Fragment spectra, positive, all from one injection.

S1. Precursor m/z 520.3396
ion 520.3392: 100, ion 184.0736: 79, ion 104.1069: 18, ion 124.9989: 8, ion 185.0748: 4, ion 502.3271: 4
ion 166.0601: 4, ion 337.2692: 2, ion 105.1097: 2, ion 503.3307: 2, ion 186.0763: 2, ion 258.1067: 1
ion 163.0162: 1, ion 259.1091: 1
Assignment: Lipid: LPC 18:2 (C26H50NO7P, [M+H]+). Double-bond position and branching are not determined. RT = 7.4 min.
Peak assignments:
  104.1069 = C5H14NO+
  502.3271 = C26H49NO6P+ (loss of H2O)
  520.3392 = C26H51NO7P+ precursor

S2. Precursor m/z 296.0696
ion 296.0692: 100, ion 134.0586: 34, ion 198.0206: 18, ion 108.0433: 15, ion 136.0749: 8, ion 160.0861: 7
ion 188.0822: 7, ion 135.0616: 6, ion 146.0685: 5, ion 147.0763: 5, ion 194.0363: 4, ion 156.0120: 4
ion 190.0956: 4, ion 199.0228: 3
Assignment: Level 2: Acetyl-sulfamethoxazole | C12H13N3O4S | [M+H]+ | C(C)(=O)Nc1ccc(S(=O)(=O)Nc2cc(C)on2)cc1. (Benzenoids / Benzene and substituted derivatives). RT = 4.2 min.
Peak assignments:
  108.0433 = C6H6NO+
  134.0586 = C8H8NO+
  136.0749 = C8H10NO+
  156.0120 = C6H6NO2S+
  160.0861 = C9H10N3+
  188.0822 = C10H10N3O+
  190.0956 = C10H12N3O+
  194.0363 = C8H8N3OS+
  198.0206 = C8H8NO3S+ (loss of C4H6N2O)
  296.0692 = C12H14N3O4S+ precursor

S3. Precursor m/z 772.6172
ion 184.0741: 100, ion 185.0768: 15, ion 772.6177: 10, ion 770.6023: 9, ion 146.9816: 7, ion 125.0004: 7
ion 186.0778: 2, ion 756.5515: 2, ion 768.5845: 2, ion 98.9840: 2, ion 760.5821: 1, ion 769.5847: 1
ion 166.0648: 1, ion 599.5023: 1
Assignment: Ion C44H87NO7P+, likely [M+H]+ of C44H86NO7P; structure open. Likely class: Glycerophospholipids. Confidence 0.97. RT = 11.5 min

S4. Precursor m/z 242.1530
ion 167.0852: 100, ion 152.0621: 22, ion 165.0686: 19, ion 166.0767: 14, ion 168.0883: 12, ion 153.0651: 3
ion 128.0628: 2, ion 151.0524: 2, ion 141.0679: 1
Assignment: Ion formula C16H20NO+; adduct and structure open. Likely class: Benzene and substituted derivatives. Confidence 1.00. RT = 4.6 min.
Peak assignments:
  165.0686 = C13H9+ (loss of C3H11NO)
  167.0852 = C13H11+ (loss of C3H9NO)

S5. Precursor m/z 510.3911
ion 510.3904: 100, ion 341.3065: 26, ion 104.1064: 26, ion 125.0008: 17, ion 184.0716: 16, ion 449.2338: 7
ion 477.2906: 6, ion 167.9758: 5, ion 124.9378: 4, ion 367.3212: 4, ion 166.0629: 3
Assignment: Ion C26H57NO6P+, likely [M+H]+ of C26H56NO6P; structure open. Likely class: Glycerophospholipids. Confidence 0.96. RT = 8.6 min.
Peak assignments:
  104.1064 = C5H14NO+
  166.0629 = C5H13NO3P+
  367.3212 = C23H43O3+
  510.3904 = C26H57NO6P+ precursor

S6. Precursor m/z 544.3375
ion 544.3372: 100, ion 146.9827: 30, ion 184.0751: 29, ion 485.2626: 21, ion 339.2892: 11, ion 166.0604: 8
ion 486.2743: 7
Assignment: Ion formula C26H52NNaO7P+; adduct and structure open. Likely class: Glycerophospholipids. Confidence 1.00. RT = 7.7 min.
Peak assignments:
  339.2892 = C21H39O3+
  485.2626 = C23H43NaO7P+ (loss of C3H9N)
  544.3372 = C26H52NNaO7P+ precursor

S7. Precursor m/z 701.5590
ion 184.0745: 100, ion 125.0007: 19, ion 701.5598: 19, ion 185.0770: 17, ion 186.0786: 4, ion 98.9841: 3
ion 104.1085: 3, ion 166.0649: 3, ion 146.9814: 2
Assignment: Lipid: SM 34:2;O2 (C39H77N2O6P, [M+H]+). RT = 11.3 min

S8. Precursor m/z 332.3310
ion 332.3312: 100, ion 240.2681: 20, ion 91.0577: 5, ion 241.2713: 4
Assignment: [M]+ of C23H42N: Benzyl-dimethyl-tetradecylammonium, CCCCCCCCCCCCCC[N+](C)(C)Cc1ccccc1, or an isomer much like it. Likely class: Benzene and substituted derivatives. Confidence 0.97. RT = 8.7 min.
Possible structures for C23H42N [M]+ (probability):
  Benzyl-dimethyl-tetradecylammonium, CCCCCCCCCCCCCC[N+](C)(C)Cc1ccccc1 (0.97)
  something else (0.03)
Peak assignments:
  240.2681 = C16H34N+ (loss of C7H8)
  332.3312 = C23H42N+ precursor

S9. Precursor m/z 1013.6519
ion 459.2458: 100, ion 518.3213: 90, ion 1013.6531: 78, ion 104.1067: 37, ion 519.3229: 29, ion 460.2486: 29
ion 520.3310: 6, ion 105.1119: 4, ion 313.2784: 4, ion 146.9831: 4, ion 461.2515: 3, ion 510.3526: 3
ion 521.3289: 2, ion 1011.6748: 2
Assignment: Ion formula C48H100N2NaO14P2+; adduct and structure open. Likely class: Glycerophospholipids. Confidence 0.99. RT = 7.6 min.
Peak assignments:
  104.1067 = C5H14NO+
  1013.6531 = C48H100N2NaO14P2+ precursor

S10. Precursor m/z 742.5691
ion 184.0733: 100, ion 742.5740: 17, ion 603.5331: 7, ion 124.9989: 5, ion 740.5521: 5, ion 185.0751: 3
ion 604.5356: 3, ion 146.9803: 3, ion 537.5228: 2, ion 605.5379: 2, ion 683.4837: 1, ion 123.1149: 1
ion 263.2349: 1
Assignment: Ion C42H81NO7P+, likely [M+H]+ of C42H80NO7P; structure open. Likely class: Glycerophospholipids. Confidence 0.95. RT = 10.9 min.
Peak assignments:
  603.5331 = C39H71O4+
  742.5740 = C42H81NO7P+ precursor

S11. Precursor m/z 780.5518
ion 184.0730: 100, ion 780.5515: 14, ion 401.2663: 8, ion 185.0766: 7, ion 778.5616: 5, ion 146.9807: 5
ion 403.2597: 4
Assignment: Ion formula C42H80NNaO8P+; adduct and structure open. Likely class: Glycerophospholipids. This ion alone may not settle the call. Confidence 0.97. RT = 9.1 min

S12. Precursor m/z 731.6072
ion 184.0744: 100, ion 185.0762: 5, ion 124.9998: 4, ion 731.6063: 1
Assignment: Ion formula C41H84N2O6P+; adduct and structure open. Likely class: Sphingolipids. Confidence 1.00. RT = 11.4 min

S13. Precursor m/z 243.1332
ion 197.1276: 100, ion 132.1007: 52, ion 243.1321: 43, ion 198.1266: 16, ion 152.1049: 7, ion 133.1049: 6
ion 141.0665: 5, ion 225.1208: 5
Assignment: Ion formula C11H19N2O4+; adduct and structure open. Likely class: Carboxylic acids and derivatives. Confidence 1.00. RT = 3.0 min.
Possible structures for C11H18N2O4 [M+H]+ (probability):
  Pyroglutamylleucine, CC(C)CC(NC(=O)C1CCC(=O)N1)C(=O)O (0.26)
  something else (0.74)
Peak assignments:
  132.1007 = C6H14NO2+
  141.0665 = C6H9N2O2+
  197.1276 = C10H17N2O2+ (loss of CH2O2)
  243.1321 = C11H19N2O4+ precursor

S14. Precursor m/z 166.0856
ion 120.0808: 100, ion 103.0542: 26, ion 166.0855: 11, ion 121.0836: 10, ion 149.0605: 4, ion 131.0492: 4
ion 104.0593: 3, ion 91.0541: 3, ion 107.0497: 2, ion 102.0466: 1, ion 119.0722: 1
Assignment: Best structure, with high confidence: Phenylalanine, NC(Cc1ccccc1)C(=O)O (C9H11NO2, [M+H]+). Likely class: Carboxylic acids and derivatives. Confidence 0.94. RT = 0.6 min.
Possible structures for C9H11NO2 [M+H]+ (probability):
  Phenylalanine, NC(Cc1ccccc1)C(=O)O (0.94)
  something else (0.06)
Peak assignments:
  103.0542 = C8H7+ (loss of CH5NO2)
  120.0808 = C8H10N+ phenylalanine immonium
  149.0605 = C9H9O2+ (loss of NH3)
  166.0855 = C9H12NO2+ precursor

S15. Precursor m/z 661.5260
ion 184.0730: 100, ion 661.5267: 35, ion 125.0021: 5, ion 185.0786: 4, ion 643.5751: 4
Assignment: Ion C36H74N2O6P+, likely [M+H]+ of C36H73N2O6P; structure open. Likely class: Sphingolipids. Confidence 0.99. RT = 10.6 min

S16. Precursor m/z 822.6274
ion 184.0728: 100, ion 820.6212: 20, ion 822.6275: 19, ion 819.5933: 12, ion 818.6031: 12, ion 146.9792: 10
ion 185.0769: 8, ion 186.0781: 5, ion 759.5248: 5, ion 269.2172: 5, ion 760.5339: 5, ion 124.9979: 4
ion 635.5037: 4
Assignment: Ion C48H89NO7P+, likely [M+H]+ of C48H88NO7P; structure open. Likely class: Glycerophospholipids. Confidence 0.95. RT = 10.4 min

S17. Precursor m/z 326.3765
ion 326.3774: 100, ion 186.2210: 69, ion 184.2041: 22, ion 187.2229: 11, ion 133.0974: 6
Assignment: Ion formula C22H48N+; adduct and structure open. Likely class: Organonitrogen compounds. Confidence 1.00. RT = 9.7 min.
Peak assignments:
  184.2041 = C12H26N+
  186.2210 = C12H28N+
  326.3774 = C22H48N+ precursor

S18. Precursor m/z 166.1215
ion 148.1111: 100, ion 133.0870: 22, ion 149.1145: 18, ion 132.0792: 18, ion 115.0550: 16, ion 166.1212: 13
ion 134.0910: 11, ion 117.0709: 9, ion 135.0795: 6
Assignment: Ion formula C10H16NO+; adduct and structure open. Likely class: Benzene and substituted derivatives. Confidence 1.00. RT = 1.1 min.
Peak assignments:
  117.0709 = C9H9+ (loss of CH7NO)
  132.0792 = C9H10N+ (loss of CH6O)
  135.0795 = C9H11O+ (loss of CH5N)
  148.1111 = C10H14N+ (loss of H2O)
  166.1212 = C10H16NO+ precursor

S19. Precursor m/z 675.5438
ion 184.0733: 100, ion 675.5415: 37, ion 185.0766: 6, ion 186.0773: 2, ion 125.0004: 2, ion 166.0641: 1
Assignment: [M+H]+ of SM 32:1;O2, C37H75N2O6P (rule-based lipid annotation). Sum composition; the individual chains are not resolved. RT = 11.2 min

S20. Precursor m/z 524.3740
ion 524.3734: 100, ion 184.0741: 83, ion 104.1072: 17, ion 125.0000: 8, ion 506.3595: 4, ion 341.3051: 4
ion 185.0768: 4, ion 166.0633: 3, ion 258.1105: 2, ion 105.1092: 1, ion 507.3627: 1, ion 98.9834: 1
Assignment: Ion formula C26H55NO7P+; adduct and structure open. Likely class: Glycerophospholipids. Confidence 1.00. RT = 8.4 min.
Peak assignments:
  104.1072 = C5H14NO+
  341.3051 = C21H41O3+
  506.3595 = C26H53NO6P+ (loss of H2O)
  524.3734 = C26H55NO7P+ precursor

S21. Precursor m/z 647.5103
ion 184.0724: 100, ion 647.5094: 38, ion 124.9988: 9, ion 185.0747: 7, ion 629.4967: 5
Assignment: Ion C35H72N2O6P+, likely [M+H]+ of C35H71N2O6P; structure open. Likely class: Sphingolipids. Confidence 1.00. RT = 10.1 min.
Peak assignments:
  629.4967 = C35H70N2O5P+ (loss of H2O)
  647.5094 = C35H72N2O6P+ precursor

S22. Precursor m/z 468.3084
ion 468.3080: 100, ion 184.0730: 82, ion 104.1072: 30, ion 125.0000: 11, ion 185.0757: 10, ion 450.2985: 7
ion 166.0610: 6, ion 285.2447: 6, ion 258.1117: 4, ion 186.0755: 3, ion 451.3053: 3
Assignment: Fragments are those of a lysophosphatidylcholine. Mass fits LPC 14:0, C22H46NO7P, as [M+H]+. RT = 6.9 min.
Peak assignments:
  104.1072 = C5H14NO+
  166.0610 = C5H13NO3P+
  450.2985 = C22H45NO6P+ (loss of H2O)
  468.3080 = C22H47NO7P+ precursor

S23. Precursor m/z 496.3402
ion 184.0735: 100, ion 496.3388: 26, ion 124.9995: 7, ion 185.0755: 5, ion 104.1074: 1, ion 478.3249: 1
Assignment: Ion formula C24H51NO7P+; adduct and structure open. Likely class: Glycerophospholipids. Confidence 0.99. RT = 7.5 min

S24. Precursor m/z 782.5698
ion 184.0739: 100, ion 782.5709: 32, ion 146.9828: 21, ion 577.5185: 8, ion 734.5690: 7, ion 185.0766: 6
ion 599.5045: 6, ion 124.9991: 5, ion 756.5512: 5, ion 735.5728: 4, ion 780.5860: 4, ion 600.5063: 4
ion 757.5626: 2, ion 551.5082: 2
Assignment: Ion formula C42H82NNaO8P+; adduct and structure open. Likely class: Glycerophospholipids. Confidence 0.97. RT = 11.3 min.
Peak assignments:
  599.5045 = C39H67O4+
  782.5709 = C42H82NNaO8P+ precursor

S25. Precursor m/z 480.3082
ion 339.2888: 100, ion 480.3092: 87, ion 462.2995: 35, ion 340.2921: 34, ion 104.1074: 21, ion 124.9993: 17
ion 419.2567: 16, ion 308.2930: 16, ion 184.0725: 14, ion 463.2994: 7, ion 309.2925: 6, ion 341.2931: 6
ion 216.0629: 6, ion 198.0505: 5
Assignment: Ion formula C23H47NO7P+; adduct and structure open. Likely class: Glycerophospholipids. Confidence 1.00. RT = 7.8 min.
Peak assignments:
  104.1074 = C5H14NO+
  198.0505 = C5H13NO5P+
  216.0629 = C5H15NO6P+
  308.2930 = C20H38NO+
  339.2888 = C21H39O3+
  419.2567 = C21H40O6P+ (loss of C2H7NO)
  462.2995 = C23H45NO6P+ (loss of H2O)
  480.3092 = C23H47NO7P+ precursor

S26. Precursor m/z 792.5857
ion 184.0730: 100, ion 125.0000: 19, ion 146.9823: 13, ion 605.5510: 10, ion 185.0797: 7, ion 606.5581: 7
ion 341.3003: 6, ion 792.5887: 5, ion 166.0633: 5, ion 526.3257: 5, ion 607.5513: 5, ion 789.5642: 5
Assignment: Ion C46H83NO7P+, likely [M+H]+ of C46H82NO7P; structure open. Likely class: Glycerophospholipids. Confidence 0.95. RT = 8.8 min.
Peak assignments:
  526.3257 = C28H49NO6P+
  605.5510 = C39H73O4+
  792.5887 = C46H83NO7P+ precursor

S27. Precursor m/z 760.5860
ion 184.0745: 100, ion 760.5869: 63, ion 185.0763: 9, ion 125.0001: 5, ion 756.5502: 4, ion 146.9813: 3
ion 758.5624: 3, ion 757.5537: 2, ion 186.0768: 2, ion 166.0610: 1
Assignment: Ion C42H83NO8P+, likely [M+H]+ of C42H82NO8P; structure open. Likely class: Glycerophospholipids. Confidence 0.96. RT = 11.4 min

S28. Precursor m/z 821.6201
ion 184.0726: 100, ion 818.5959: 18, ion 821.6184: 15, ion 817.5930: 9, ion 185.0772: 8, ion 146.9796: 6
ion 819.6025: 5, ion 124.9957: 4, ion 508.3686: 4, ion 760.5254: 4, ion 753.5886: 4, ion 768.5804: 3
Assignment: Unassigned. RT = 10.8 min

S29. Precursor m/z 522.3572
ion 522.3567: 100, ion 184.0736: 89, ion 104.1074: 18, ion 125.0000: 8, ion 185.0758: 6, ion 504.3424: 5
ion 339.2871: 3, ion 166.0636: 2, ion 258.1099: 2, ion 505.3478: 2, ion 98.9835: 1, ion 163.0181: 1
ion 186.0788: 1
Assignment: Level 3: LPC 18:1 | C26H52NO7P | [M+H]+. The chain is known only by its carbons and double bonds. RT = 7.8 min.
Peak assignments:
  104.1074 = C5H14NO+
  504.3424 = C26H51NO6P+ (loss of H2O)
  522.3567 = C26H53NO7P+ precursor

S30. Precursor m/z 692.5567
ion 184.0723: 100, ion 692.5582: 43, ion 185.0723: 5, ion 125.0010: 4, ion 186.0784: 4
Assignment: Ion C38H79NO7P+, likely [M+H]+ of C38H78NO7P; structure open. Likely class: Glycerophospholipids. Confidence 0.90. RT = 10.5 min

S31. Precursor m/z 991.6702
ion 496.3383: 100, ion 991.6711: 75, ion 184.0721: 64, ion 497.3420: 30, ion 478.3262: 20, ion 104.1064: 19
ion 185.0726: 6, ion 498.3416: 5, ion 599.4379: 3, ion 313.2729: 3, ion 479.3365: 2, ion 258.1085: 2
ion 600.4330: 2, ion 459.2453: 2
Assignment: Ion formula C48H101N2O14P2+; adduct and structure open. Likely class: Glycerophospholipids. Confidence 0.98. RT = 7.6 min.
Peak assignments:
  104.1064 = C5H14NO+
  991.6711 = C48H101N2O14P2+ precursor

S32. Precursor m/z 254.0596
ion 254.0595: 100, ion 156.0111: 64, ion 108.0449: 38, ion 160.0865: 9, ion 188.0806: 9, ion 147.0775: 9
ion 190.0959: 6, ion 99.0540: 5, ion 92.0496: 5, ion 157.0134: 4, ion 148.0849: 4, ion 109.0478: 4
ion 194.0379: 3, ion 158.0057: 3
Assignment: Ion C10H12N3O3S+, likely [M+H]+ of C10H11N3O3S; structure open. Likely class: Benzene and substituted derivatives. Confidence 0.98. RT = 3.8 min.
Peak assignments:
  92.0496 = C6H6N+
  99.0540 = C4H7N2O+
  108.0449 = C6H6NO+
  156.0111 = C6H6NO2S+ (loss of C4H6N2O)
  160.0865 = C9H10N3+ (loss of CH2O3S)
  188.0806 = C10H10N3O+ (loss of H2O2S)
  190.0959 = C10H12N3O+ (loss of O2S)
  194.0379 = C8H8N3OS+ (loss of C2H4O2)
  254.0595 = C10H12N3O3S+ precursor

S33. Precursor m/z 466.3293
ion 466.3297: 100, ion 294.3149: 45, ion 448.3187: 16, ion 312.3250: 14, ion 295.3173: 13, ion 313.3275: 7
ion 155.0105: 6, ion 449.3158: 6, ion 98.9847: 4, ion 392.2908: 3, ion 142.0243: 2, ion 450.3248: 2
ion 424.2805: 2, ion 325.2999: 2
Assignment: Ion C23H49NO6P+, likely [M+H]+ of C23H48NO6P; structure open. Likely class: Glycerophospholipids. Confidence 0.96. RT = 8.6 min.
Possible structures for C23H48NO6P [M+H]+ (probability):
  CCCCCCCCC=CCCCCCCCCNCCOP(=O)(O)OCC(O)CO (in silico) (0.09)
  something else (0.91)
Peak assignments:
  98.9847 = H4O4P+
  155.0105 = C3H8O5P+
  294.3149 = C20H40N+
  312.3250 = C20H42NO+
  392.2908 = C20H43NO4P+ (loss of C3H6O2)
  424.2805 = C20H43NO6P+ (loss of C3H6)
  448.3187 = C23H47NO5P+ (loss of H2O)
  466.3297 = C23H49NO6P+ precursor

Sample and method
Organism: Homo sapiens
MS platform: maXis
Material: lung tissue
Extract: ethyl acetate:methanol:water 2:2:1
Clinical group: cystic fibrosis
Dataset: Cystic Fibrosis Human lung tissue
